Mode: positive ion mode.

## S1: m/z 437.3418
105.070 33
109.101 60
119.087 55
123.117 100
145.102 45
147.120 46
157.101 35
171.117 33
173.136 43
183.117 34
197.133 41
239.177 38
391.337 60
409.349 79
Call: Composition C30H45O2+; not identified further. Estimated probability 0.99. Retention 4.6 min.

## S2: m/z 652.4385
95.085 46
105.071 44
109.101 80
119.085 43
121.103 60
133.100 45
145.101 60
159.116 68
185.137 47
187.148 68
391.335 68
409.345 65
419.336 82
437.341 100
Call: Composition C36H62NO9+; not identified further. Estimated probability 0.96. Retention 3.3 min.

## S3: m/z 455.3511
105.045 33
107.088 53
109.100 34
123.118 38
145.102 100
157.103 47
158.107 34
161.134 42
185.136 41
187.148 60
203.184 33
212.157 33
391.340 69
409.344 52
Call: Composition C30H47O3+; not identified further. Estimated probability 0.97. Retention 4.7 min.

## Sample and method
Mass spectrometer: Maxis II HD Bruker q-TOF
Preparation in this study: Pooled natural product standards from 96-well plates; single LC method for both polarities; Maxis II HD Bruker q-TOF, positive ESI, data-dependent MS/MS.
Run details: run type: standard
Project: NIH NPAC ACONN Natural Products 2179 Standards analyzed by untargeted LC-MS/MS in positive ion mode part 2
